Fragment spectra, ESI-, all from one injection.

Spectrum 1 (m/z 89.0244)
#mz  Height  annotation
89.0244  999  precursor
60.9931  300  CHO3- loss of C2H4
43.0189  224  C2H3O- loss of CH2O2
Call: Ion formula C3H5O3-; adduct and structure open.

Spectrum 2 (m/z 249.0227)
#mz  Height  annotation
249.0229  999  precursor
202.0788  130
185.0612  25  C12H9O2- loss of O2S
184.0528  26
155.9888  57  C6H4O3S-•
108.0218  544  C6H4O2-•
95.0140  24  C5H3O2-
79.9574  96
Call: Putatively Bisphenol S (C12H10O4S, [M-H]-): O=S(=O)(c1ccc(O)cc1)c1ccc(O)cc1. Belongs to Benzenoids > Benzene and substituted derivatives. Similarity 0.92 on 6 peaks.

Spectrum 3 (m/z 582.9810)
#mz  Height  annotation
582.9812  999  precursor
251.0019  40
202.0788  56
171.9836  171  C6H4O4S-•
108.0218  89  C6H4O2-•
79.9574  47
Call: Likely formula C24H18O10S3 ([M+Na-2H]-, ion C24H16NaO10S3-). Likely class: Benzene and substituted derivatives. This ion alone may not settle the call.

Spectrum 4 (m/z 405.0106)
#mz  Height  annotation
405.0106  999  precursor
251.0018  168  C11H7O5S-
248.0148  193  C12H8O4S-•
202.0788  121
171.9835  235  C6H4O4S-•
108.0217  109  C6H4O2-•
Call: Likely formula C18H14O7S2 ([M-H]-, ion C18H13O7S2-). Likely class: Benzene and substituted derivatives.
Ranked candidates for C18H14O7S2 [M-H]-: 2,4-bis[(4-hydroxyphenyl)sulfonyl]phenol, O=S(=O)(c1ccc(O)cc1)c1ccc(O)c(S(=O)(=O)c2ccc(O)cc2)c1 18% | O=S(=O)(O)c1ccc(Oc2ccc(S(=O)(=O)c3ccc(O)cc3)cc2)cc1 (in silico) 14% | O=S(=O)(Oc1ccc(S(=O)(=O)c2ccc(O)cc2)cc1)c1ccc(O)cc1 7% | not listed 61%

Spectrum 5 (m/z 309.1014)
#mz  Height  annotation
309.1013  380  precursor
202.0788  89
178.9655  274  C4H3O6S-
90.9859  999  C2H3O2S-
80.9652  633  HO3S-
63.9624  129
Call: Likely formula C12H22O7S ([M-H]-, ion C12H21O7S-). Likely class: Fatty Acyls.
Ranked candidates for C12H22O7S [M-H]-: 4-(2-ethylhexoxy)-4-oxo-2-sulfobutanoic acid, CCCCC(CC)COC(=O)CC(C(=O)O)S(=O)(=O)O 16% | 4-(2-ethylhexoxy)-4-oxo-3-sulfobutanoic acid, CCCCC(CC)COC(=O)C(CC(=O)O)S(=O)(=O)O 12% | 4-octoxy-4-oxo-3-sulfobutanoic acid, CCCCCCCCOC(=O)C(CC(=O)O)S(=O)(=O)O 8% | 4-octan-2-yloxy-4-oxo-3-sulfobutanoic acid, CCCCCCC(C)OC(=O)C(CC(=O)O)S(=O)(=O)O 5% | not listed 59%

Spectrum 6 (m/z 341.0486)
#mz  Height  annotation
341.0490  999  precursor
313.0544  98  C17H13O4S- loss of CO
285.0595  108  C16H13O3S- loss of C2O2
202.0788  71
156.9967  82  C6H5O3S-
155.9888  65  C6H4O3S-•
108.0219  552  C6H4O2-•
Call: Likely formula C18H14O5S ([M-H]-, ion C18H13O5S-).
Ranked candidates for C18H14O5S [M-H]-: 4-[4-(4-hydroxyphenyl)sulfonylphenoxy]phenol, O=S(=O)(c1ccc(O)cc1)c1ccc(Oc2ccc(O)cc2)cc1 36% | not listed 64%

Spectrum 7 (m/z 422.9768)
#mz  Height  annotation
422.9768  999  precursor
251.0020  216  C11H7O5S-
248.0148  228  C12H8O4S-•
202.0788  60
174.9625  54  C6H4ClO2S-
171.9836  235  C6H4O4S-•
108.0217  80  C6H4O2-•
79.9574  56
Call: Likely formula C18H13ClO6S2 ([M-H]-, ion C18H12ClO6S2-). Likely class: Benzene and substituted derivatives.
Ranked candidates for C18H13ClO6S2 [M-H]-: O=S(=O)(O)c1ccc(Oc2ccc(S(=O)(=O)c3ccc(Cl)cc3)cc2)cc1 (in silico) 21% | not listed 79%

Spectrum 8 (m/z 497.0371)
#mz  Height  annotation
497.0370  999  precursor
389.0159  348  C18H13O6S2-
340.0409  122  C18H12O5S-•
325.0541  473  C18H13O4S-
324.0459  51  C18H12O4S-•
248.0147  58  C12H8O4S-•
233.0276  98  C12H9O3S-
202.0788  55
184.0529  34
169.0659  31  C12H9O-
155.9887  56  C6H4O3S-•
124.0167  65  C6H4O3-•
123.0088  399
108.0217  195  C6H4O2-•
95.0138  85  C5H3O2-
Call: Likely formula C24H18O8S2 ([M-H]-, ion C24H17O8S2-). Likely class: Benzene and substituted derivatives.
Ranked candidates for C24H18O8S2 [M-H]-: O=S(=O)(c1ccc(-c2ccc(S(=O)(=O)c3cc(O)ccc3O)cc2)cc1)c1cc(O)ccc1O 10% | O=S(=O)(c1ccc(O)cc1)c1ccc(Oc2ccc(S(=O)(=O)c3ccc(O)c(O)c3)cc2)cc1 (in silico) 6% | not listed 84%

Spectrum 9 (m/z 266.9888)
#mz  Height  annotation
266.9888  999  precursor
202.0788  98
155.9887  51  C6H4O3S-•
126.9955  22  C6H4ClO-
108.0217  499  C6H4O2-•
95.0137  21  C5H3O2-
79.9574  89
Call: Likely formula C12H9ClO3S ([M-H]-, ion C12H8ClO3S-). Likely class: Benzene and substituted derivatives.
Ranked candidates for C12H9ClO3S [M-H]-: 4-(4-chlorophenyl)sulfonylphenol, O=S(=O)(c1ccc(O)cc1)c1ccc(Cl)cc1 16% | 2-(4-chlorophenyl)sulfonylphenol, O=S(=O)(c1ccc(Cl)cc1)c1ccccc1O (in silico) 4% | not listed 80%

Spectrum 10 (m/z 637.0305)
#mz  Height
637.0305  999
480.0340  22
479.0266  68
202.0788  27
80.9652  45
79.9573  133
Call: No annotation.

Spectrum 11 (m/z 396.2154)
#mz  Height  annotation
396.2159  999  precursor
202.0788  54
199.1706  979  C12H23O2-
196.0381  86  C5H11NO5P-
Call: [M-H]- of LPE 12:0, C17H36NO7P (rule-based lipid annotation).

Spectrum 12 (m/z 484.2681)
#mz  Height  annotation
424.2472  911  C19H39NO7P- loss of C2H4O2
224.0694  65  C7H15NO5P-
202.0788  141
199.1705  999  C12H23O2-
168.0427  41  C4H11NO4P-
152.9961  33
78.9590  153  O3P-
Call: lysophosphatidylcholine; LPC 12:0; C20H42NO7P; [M+HCOO]-. The spectrum gives chain length, not branching or attachment site.

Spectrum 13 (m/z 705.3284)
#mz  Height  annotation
705.3272  367  precursor
659.3233  999  C39H47O9- loss of CH2O2
585.2864  963  C36H41O7-
511.2482  127  C33H35O5-
227.1078  246  C15H15O2-
202.0788  179
Call: Ion formula C40H49O11-; adduct and structure open. Likely class: Benzene and substituted derivatives.

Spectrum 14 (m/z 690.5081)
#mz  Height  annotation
690.5083  775  precursor
283.2643  222  C18H35O2-
255.2330  999  C16H31O2-
227.2017  562  C14H27O2-
202.0788  121
199.1704  324  C12H23O2-
78.9591  173  O3P-
Call: Ion formula C37H73NO8P-; adduct and structure open. Likely class: Glycerophospholipids.

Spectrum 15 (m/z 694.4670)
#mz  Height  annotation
635.4483  80
634.4458  947  C33H65NO8P- loss of C2H4O2
452.2774  32
255.2337  37
227.2018  391  C14H27O2-
202.0788  147
200.1738  34
199.1705  999  C12H23O2-
171.1391  82  C10H19O2-
168.0435  36
78.9591  100  O3P-
Call: [M+HCOO]- of PC 12:0_14:0, C34H68NO8P (rule-based lipid annotation).

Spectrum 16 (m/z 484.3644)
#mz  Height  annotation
484.3646  140  precursor
438.3589  999  C26H48NO4- loss of CH2O2
308.2961  79  C20H38NO-
202.0788  128
Call: Ion formula C27H50NO6-; adduct and structure open.

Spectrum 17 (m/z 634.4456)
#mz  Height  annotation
634.4456  444  precursor
452.2787  38
255.2330  336  C16H31O2-
227.2017  367  C14H27O2-
202.0788  85
199.1705  999  C12H23O2-
196.0379  35
140.0119  71  C2H7NO4P-
78.9591  102  O3P-
Call: phosphatidylethanolamine; PE 28:0; C33H66NO8P; [M-H]-.

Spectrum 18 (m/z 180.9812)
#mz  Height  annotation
180.9811  999  precursor
101.0244  84  C4H5O3- loss of SO3
99.0087  256  C4H3O3- loss of H2O3S
80.9651  275  HO3S-
Call: Ion formula C4H5O6S-; adduct and structure open.

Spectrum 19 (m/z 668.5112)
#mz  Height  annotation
668.5118  569  precursor
623.5092  78
622.5056  999  C37H68NO6- loss of CH2O2
604.4952  79  C37H66NO5- loss of CH2O2 + H2O
574.4841  36
504.4066  105  C31H54NO4-
438.3593  100  C26H48NO4-
410.3641  57  C25H48NO3-
362.3432  88  C24H44NO-
324.2911  194  C20H38NO2-
308.2960  50  C20H38NO-
282.2805  246  C18H36NO-
202.0788  70
Call: Ion formula C38H70NO8-; adduct and structure open.

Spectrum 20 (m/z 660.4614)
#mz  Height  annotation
660.4615  999  precursor
478.2945  35  C23H45NO7P-
281.2486  362  C18H33O2-
202.0788  44
199.1704  778  C12H23O2-
Call: Likely formula C35H68NO8P ([M-H]-, ion C35H67NO8P-). Likely class: Glycerophospholipids.

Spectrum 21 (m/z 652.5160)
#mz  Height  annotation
652.5162  770  precursor
607.5145  62
606.5107  999  C37H68NO5- loss of CH2O2
588.5004  122  C37H66NO4- loss of CH2O2 + H2O
558.4900  70  C36H64NO3- loss of C2H6O4
506.4222  79  C31H56NO4-
410.3639  164  C25H48NO3-
362.3430  168  C24H44NO-
324.2913  164  C20H38NO2-
282.2803  263  C18H36NO-
202.0788  112
Call: Ion formula probably C38H70NO7-.

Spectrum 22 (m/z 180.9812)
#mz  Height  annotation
180.9814  999  precursor
101.0244  89  C4H5O3- loss of SO3
99.0088  274  C4H3O3- loss of H2O3S
80.9652  295  HO3S-
Call: Ion formula C4H5O6S-; adduct and structure open.
